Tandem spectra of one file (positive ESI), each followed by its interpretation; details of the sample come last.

{"spectrum_id": "F1", "precursor_mz": 277.2166, "charge": "1+", "MZ": [277.2151, 135.1164, 139.0382, 195.1378, 81.0698, 121.1010, 259.0956, 227.0710, 149.1332, 93.0690], "intensity": [100, 83, 34, 23, 23, 22, 13, 13, 12, 12], "ion": ["precursor", "C10H15+", "", "C12H19O2+", "C6H9+", "C9H13+", "", "", "", "C7H9+"]}
Annotation: Composition C18H29O2+; not identified further. Retention time: 5.2 min.

{"spectrum_id": "F2", "precursor_mz": 389.3384, "charge": "1+", "MZ": [60.0441, 88.0389, 70.0286, 81.0690, 43.0172, 43.0532, 55.0536, 44.0487, 98.0594, 276.2660], "intensity": [100, 28, 26, 14, 14, 13, 9, 9, 9, 8], "ion": ["C2H6NO+", "C3H6NO2+", "C3H4NO+", "C6H9+", "C2H3O+", "C3H7+", "C4H7+", "C2H6N+", "C5H8NO+", "C19H34N+"]}
Annotation: Likely formula C21H44N2O4 ([M+H]+, ion C21H45N2O4+). Retention time: 5.2 min.

{"spectrum_id": "F3", "precursor_mz": 355.1666, "charge": "1+", "MZ": [271.1438, 337.1038, 196.1116, 355.1648, 254.1180, 293.1153, 239.0652, 198.1270, 154.0646, 236.1070], "intensity": [100, 59, 52, 47, 15, 9, 7, 5, 4, 4], "ion": ["C16H19N2O2+", "", "C14H14N+", "precursor", "C16H16NO2+", "C19H17O3+", "", "C14H16N+", "C11H8N+", "C16H14NO+"]}
Annotation: Likely formula C20H22N2O4 ([M+H]+, ion C20H23N2O4+). Retention time: 5.3 min.

{"spectrum_id": "F4", "precursor_mz": 333.1348, "charge": "1+", "MZ": [83.0487, 53.0385, 91.0532, 105.0689, 79.0536, 43.0167, 175.0749, 115.0533, 195.0806, 109.0637], "intensity": [100, 43, 42, 35, 34, 31, 26, 24, 20, 20], "ion": ["C5H7O+", "C4H5+", "C7H7+", "C8H9+", "C6H7+", "C2H3O+", "C11H11O2+", "C9H7+", "C14H11O+", "C7H9O+"]}
Annotation: Likely formula C18H20O6 ([M+H]+, ion C18H21O6+). Retention time: 5.4 min.

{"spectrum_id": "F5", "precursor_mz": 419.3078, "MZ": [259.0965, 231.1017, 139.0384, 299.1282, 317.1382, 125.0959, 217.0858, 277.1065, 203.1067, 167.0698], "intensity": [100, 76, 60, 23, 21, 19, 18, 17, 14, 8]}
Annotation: No confident match or formula. Retention time: 5.5 min.

{"spectrum_id": "F6", "precursor_mz": 301.1443, "charge": "1+", "MZ": [83.0490, 139.0376, 143.0846, 95.0488, 123.0796, 167.0704, 147.0790, 148.0877, 55.0173, 91.0534], "intensity": [100, 95, 63, 51, 43, 37, 37, 36, 35, 32], "ion": ["C5H7O+", "C7H7O3+", "C11H11+", "C6H7O+", "C8H11O+", "C9H11O3+", "C10H11O+", "C10H12O+•", "C3H3O+", "C7H7+"]}
Annotation: Best ion formula, uncertain: C18H21O4+. May be an in-source fragment. Retention time: 5.7 min.

{"spectrum_id": "F7", "precursor_mz": 353.1509, "charge": "1+", "MZ": [146.0593, 212.1059, 148.0756, 144.0786, 192.0664, 140.0701, 184.0760, 120.0803, 134.0969, 190.0880], "intensity": [100, 31, 28, 26, 21, 19, 15, 14, 14, 12], "ion": ["C9H8NO+", "C14H14NO+", "C9H10NO+", "", "C13H8N2+•", "C7H10NO2+", "C12H10NO+", "C8H10N+", "C9H12N+", ""]}
Annotation: Likely formula C20H20N2O4 ([M+H]+, ion C20H21N2O4+). Retention time: 6.0 min.

{"spectrum_id": "F8", "precursor_mz": 425.1949, "charge": "1+", "MZ": [45.0325, 245.0982, 183.0691, 293.1112, 182.0793, 239.0654, 323.1258, 177.0548, 59.0492, 120.0427], "intensity": [100, 63, 54, 46, 44, 44, 40, 30, 25, 24], "ion": ["C2H5O+", "C9H18NaO6+", "", "", "", "C13H12NaO3+", "", "C10H9O3+", "C3H7O+", ""]}
Annotation: Likely formula C23H30O6 ([M+Na]+, ion C23H30NaO6+). Another ion of the same compound would help confirm this. Retention time: 6.1 min.

{"spectrum_id": "F9", "precursor_mz": 403.2127, "charge": "1+", "MZ": [139.0384, 301.1428, 283.1332, 85.0644, 83.0485, 403.2115, 221.0797, 123.0792, 191.0716, 57.0694], "intensity": [100, 63, 40, 30, 26, 25, 22, 21, 21, 15], "ion": ["C7H7O3+", "C18H21O4+", "C18H19O3+", "C5H9O+", "C5H7O+", "precursor", "C12H13O4+", "C8H11O+", "", "C4H9+"]}
Annotation: Likely formula C23H30O6 ([M+H]+, ion C23H31O6+). Retention time: 6.2 min.

{"spectrum_id": "F10", "precursor_mz": 389.1486, "charge": "1+", "MZ": [389.1467, 91.0530, 121.0343, 157.0651, 371.1371, 57.0325, 117.0697, 214.0481, 129.0697, 69.0331], "intensity": [100, 32, 29, 29, 26, 25, 24, 24, 23, 22], "ion": ["precursor", "C7H7+", "", "C11H9O+", "C21H20N2NaO3+", "C3H5O+", "C9H9+", "", "C10H9+", "C4H5O+"]}
Annotation: Composition C21H22N2NaO4+; not identified further. Another ion of the same compound would help confirm this. Retention time: 6.2 min.

{"spectrum_id": "F11", "precursor_mz": 301.1443, "charge": "1+", "MZ": [139.0384, 151.0755, 91.0543, 79.0537, 83.0484, 167.0697, 105.0692, 117.0699, 129.0694, 95.0496], "intensity": [100, 32, 29, 29, 29, 25, 25, 25, 23, 21], "ion": ["C7H7O3+", "C9H11O2+", "C7H7+", "C6H7+", "C5H7O+", "C9H11O3+", "C8H9+", "C9H9+", "C10H9+", "C6H7O+"]}
Annotation: Composition C18H21O4+; not identified further. May be an in-source fragment. Retention time: 6.3 min.

{"spectrum_id": "F12", "precursor_mz": 317.1397, "charge": "1+", "MZ": [83.0485, 91.0532, 179.0839, 79.0537, 117.0695, 43.0529, 107.0487, 181.0645, 131.0863, 115.0526], "intensity": [100, 79, 70, 69, 65, 62, 55, 46, 43, 42], "ion": ["C5H7O+", "C7H7+", "C14H11+", "C6H7+", "C9H9+", "", "C7H7O+", "C13H9O+", "", "C9H7+"]}
Annotation: Likely formula C18H20O5 ([M+H]+, ion C18H21O5+). Retention time: 6.3 min.

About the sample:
Listed for the study as a whole: Aspergillus parvulus, Aspergillus christenseniae, Talaromyces islandicus, Penicillium cf. griseofulvum
Instrument: 6545 Q-TOF LC/MS
Study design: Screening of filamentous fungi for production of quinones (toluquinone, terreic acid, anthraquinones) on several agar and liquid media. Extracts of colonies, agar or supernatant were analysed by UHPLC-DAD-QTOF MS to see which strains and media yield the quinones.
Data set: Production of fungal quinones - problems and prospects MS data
